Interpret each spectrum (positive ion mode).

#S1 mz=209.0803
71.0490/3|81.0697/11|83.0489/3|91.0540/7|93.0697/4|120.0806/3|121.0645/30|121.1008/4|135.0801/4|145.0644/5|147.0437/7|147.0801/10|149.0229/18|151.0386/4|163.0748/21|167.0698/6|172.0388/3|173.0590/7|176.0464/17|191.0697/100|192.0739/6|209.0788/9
The ion is C11H13O4+. tR 1.6 min.
Annotated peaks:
  m/z 209.0788 precursor
  m/z 191.0697 C11H11O3+ loss of H2O
  m/z 176.0464 C10H8O3+•
  m/z 173.0590 C11H9O2+ loss of 2 H2O
  m/z 167.0698 C9H11O3+ loss of C2H2O
  m/z 163.0748 C10H11O2+ loss of CH2O2
  m/z 151.0386 C8H7O3+ loss of C3H6O
  m/z 149.0229 C8H5O3+ loss of C3H8O
  m/z 147.0801 C10H11O+ loss of CH2O3
  m/z 147.0437 C9H7O2+ loss of C2H6O2
  m/z 145.0644 C10H9O+ loss of CH2O2 + H2O
  m/z 135.0801 C9H11O+ loss of C2H2O3
  m/z 121.0645 C8H9O+ loss of C3H4O3
  m/z 91.0540 C7H7+
  m/z 81.0697 C6H9+

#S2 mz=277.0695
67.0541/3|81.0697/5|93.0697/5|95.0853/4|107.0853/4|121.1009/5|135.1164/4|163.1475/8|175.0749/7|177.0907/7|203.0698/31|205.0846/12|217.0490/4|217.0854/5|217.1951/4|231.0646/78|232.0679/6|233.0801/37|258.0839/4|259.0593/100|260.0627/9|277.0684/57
C14H13O6+; most likely C14H12O6 as [M+H]+. No structure assigned. tR 1.6 min.
Annotated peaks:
  m/z 277.0684 precursor
  m/z 259.0593 C14H11O5+ loss of H2O
  m/z 233.0801 C13H13O4+ loss of CO2
  m/z 231.0646 C13H11O4+ loss of CH2O2
  m/z 205.0846 C12H13O3+ loss of C2O3
  m/z 203.0698 C12H11O3+ loss of C2H2O3
  m/z 177.0907 C11H13O2+ loss of C3O4
  m/z 175.0749 C11H11O2+
  m/z 93.0697 C7H9+
  m/z 81.0697 C6H9+

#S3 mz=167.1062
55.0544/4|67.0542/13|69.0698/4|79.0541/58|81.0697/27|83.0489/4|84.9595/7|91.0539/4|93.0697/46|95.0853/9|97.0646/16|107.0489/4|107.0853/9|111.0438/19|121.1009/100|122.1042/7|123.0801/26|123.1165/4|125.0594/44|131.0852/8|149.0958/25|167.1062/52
The ion is C10H15O2+. tR 1.7 min.
Annotated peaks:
  m/z 167.1062 precursor
  m/z 149.0958 C10H13O+ loss of H2O
  m/z 131.0852 C10H11+ loss of 2 H2O
  m/z 125.0594 C7H9O2+ loss of C3H6
  m/z 123.0801 C8H11O+ loss of C2H4O
  m/z 121.1009 C9H13+ loss of CH2O2
  m/z 111.0438 C6H7O2+ loss of C4H8
  m/z 107.0853 C8H11+ loss of C2H4O2
  m/z 107.0489 C7H7O+ loss of C3H8O
  m/z 97.0646 C6H9O+ loss of C4H6O
  m/z 95.0853 C7H11+ loss of C3H4O2
  m/z 93.0697 C7H9+ loss of C3H6O2
  m/z 83.0489 C5H7O+ loss of C5H8O
  m/z 81.0697 C6H9+ loss of C4H6O2
  m/z 79.0541 C6H7+ loss of C4H8O2
  m/z 67.0542 C5H7+

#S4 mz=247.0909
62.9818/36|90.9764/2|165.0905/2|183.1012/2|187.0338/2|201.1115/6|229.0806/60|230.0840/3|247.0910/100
Not annotated. tR 1.7 min.

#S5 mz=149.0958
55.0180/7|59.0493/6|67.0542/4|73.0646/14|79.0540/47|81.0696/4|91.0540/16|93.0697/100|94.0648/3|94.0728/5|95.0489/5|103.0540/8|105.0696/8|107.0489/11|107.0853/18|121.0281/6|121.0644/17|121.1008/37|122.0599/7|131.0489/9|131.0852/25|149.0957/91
The ion is C10H13O+. Possibly an in-source product of S3. tR 1.7 min.
Annotated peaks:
  m/z 149.0957 precursor
  m/z 131.0852 C10H11+ loss of H2O
  m/z 121.1008 C9H13+ loss of CO
  m/z 121.0644 C8H9O+ loss of C2H4
  m/z 107.0853 C8H11+ loss of C2H2O
  m/z 107.0489 C7H7O+ loss of C3H6
  m/z 105.0696 C8H9+ loss of C2H4O
  m/z 103.0540 C8H7+ loss of C2H6O
  m/z 95.0489 C6H7O+ loss of C4H6
  m/z 93.0697 C7H9+ loss of C3H4O
  m/z 91.0540 C7H7+ loss of C3H6O
  m/z 79.0540 C6H7+ loss of C4H6O
  m/z 73.0646 C4H9O+ loss of C6H4
  m/z 67.0542 C5H7+ loss of C5H6O
  m/z 59.0493 C3H7O+ loss of C7H6
  m/z 55.0180 C3H3O+ loss of C7H10

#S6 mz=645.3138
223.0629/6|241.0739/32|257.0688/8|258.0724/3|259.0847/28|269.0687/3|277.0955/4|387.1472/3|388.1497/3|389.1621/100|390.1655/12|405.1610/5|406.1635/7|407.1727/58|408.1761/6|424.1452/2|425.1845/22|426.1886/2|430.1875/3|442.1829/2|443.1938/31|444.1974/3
Unknown. tR 1.7 min.

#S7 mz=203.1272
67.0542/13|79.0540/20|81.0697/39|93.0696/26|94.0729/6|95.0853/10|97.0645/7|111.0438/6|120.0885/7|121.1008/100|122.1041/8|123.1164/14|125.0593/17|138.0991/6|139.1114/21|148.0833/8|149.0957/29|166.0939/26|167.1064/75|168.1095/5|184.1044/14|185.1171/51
C10H19O4+; most likely C10H18O4 as [M+H]+. No structure assigned. tR 1.7 min.
Annotated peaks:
  m/z 185.1171 C10H17O3+ loss of H2O
  m/z 167.1064 C10H15O2+ loss of 2 H2O
  m/z 149.0957 C10H13O+ loss of 3 H2O
  m/z 139.1114 C9H15O+ loss of CH2O2 + H2O
  m/z 125.0593 C7H9O2+ loss of C3H10O2
  m/z 123.1164 C9H15+ loss of CH4O4
  m/z 121.1008 C9H13+ loss of CH6O4
  m/z 111.0438 C6H7O2+ loss of C4H12O2
  m/z 97.0645 C6H9O+
  m/z 95.0853 C7H11+
  m/z 93.0696 C7H9+
  m/z 81.0697 C6H9+
  m/z 79.0540 C6H7+
  m/z 67.0542 C5H7+

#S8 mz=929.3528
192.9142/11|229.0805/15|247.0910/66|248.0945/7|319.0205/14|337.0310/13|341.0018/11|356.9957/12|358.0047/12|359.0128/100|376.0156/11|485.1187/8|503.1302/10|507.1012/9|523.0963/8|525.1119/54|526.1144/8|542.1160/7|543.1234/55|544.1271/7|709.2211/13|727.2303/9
Unknown. tR 1.7 min.

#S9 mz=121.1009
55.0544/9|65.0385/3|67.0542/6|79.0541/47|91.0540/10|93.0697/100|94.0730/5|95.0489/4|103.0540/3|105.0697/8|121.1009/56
The ion is C9H13+. Possibly an in-source product of S5. tR 1.7 min.
Annotated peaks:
  m/z 121.1009 precursor
  m/z 105.0697 C8H9+ loss of CH4
  m/z 93.0697 C7H9+ loss of C2H4
  m/z 91.0540 C7H7+ loss of C2H6
  m/z 79.0541 C6H7+ loss of C3H6
  m/z 67.0542 C5H7+ loss of C4H6
  m/z 55.0544 C4H7+ loss of C5H6

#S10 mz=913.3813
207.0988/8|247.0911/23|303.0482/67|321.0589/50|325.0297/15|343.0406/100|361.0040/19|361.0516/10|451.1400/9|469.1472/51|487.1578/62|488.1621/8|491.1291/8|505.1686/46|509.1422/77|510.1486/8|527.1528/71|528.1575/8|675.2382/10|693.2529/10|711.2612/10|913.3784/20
No confident match or formula. tR 1.8 min.

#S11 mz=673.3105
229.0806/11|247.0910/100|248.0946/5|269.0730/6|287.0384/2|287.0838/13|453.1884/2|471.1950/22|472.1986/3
Not annotated. tR 1.8 min.

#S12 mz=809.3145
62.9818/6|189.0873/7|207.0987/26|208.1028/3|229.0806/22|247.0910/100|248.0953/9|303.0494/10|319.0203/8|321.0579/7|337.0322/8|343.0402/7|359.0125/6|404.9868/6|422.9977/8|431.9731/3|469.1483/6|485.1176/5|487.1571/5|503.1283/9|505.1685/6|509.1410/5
No annotation. tR 1.8 min.

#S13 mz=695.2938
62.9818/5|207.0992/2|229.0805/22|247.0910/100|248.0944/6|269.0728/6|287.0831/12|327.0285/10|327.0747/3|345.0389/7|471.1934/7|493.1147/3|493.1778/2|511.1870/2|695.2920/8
Unknown. tR 1.8 min.

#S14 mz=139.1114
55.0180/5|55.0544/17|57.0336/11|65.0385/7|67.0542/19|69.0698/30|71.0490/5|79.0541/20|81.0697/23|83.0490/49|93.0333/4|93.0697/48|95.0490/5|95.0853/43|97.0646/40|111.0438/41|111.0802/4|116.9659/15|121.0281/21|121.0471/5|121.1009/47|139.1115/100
The ion is C9H15O+. tR 1.9 min.
Annotated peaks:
  m/z 139.1115 precursor
  m/z 121.1009 C9H13+ loss of H2O
  m/z 111.0802 C7H11O+ loss of C2H4
  m/z 97.0646 C6H9O+ loss of C3H6
  m/z 95.0853 C7H11+ loss of C2H4O
  m/z 95.0490 C6H7O+ loss of C3H8
  m/z 93.0697 C7H9+ loss of C2H6O
  m/z 83.0490 C5H7O+ loss of C4H8
  m/z 81.0697 C6H9+ loss of C3H6O
  m/z 79.0541 C6H7+ loss of C3H8O
  m/z 71.0490 C4H7O+ loss of C5H8
  m/z 69.0698 C5H9+ loss of C4H6O
  m/z 67.0542 C5H7+ loss of C4H8O
  m/z 65.0385 C5H5+ loss of C4H10O
  m/z 57.0336 C3H5O+ loss of C6H10
  m/z 55.0544 C4H7+ loss of C5H8O
  m/z 55.0180 C3H3O+ loss of C6H12

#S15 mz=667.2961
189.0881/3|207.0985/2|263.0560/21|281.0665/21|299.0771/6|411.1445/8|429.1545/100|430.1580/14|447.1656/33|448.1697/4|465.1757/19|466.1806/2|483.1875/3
No confident match or formula. tR 1.9 min.

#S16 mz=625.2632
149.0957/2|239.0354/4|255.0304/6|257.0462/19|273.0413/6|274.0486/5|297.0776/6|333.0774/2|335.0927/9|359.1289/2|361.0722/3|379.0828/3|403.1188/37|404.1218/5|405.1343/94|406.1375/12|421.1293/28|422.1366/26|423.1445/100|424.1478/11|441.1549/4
Unassigned. tR 1.9 min.

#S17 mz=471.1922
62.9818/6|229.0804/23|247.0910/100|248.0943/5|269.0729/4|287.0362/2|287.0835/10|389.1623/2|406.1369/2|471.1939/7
No confident match or formula. tR 1.9 min.

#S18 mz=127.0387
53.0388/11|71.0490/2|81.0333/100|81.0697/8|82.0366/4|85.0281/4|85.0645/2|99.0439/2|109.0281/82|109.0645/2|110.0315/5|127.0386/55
The ion is C6H7O3+. tR 1.9 min.
Annotated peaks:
  m/z 127.0386 precursor
  m/z 109.0281 C6H5O2+ loss of H2O
  m/z 81.0333 C5H5O+ loss of CH2O2
  m/z 53.0388 C4H5+ loss of C2H2O3

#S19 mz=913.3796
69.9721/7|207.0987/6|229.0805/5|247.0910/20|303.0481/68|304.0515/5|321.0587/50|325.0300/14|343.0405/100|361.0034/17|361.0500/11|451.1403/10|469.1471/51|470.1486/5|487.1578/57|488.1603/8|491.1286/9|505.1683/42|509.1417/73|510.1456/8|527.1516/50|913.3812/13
Not annotated. tR 1.9 min.

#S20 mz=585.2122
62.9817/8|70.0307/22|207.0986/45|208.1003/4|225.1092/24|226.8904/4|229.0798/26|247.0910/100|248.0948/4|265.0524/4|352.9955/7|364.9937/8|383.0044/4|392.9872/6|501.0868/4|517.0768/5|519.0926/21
Unknown. tR 1.9 min.

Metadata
Organism: Alternaria
Acquired on: Q Exactive
Method: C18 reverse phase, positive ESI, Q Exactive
Time: 3 weeks
Material: fungal culture extract
Extract: ethyl acetate
Study: Chemical and Genetic Fungal Diversity
Keywords: LCMS, ALTERNARIA
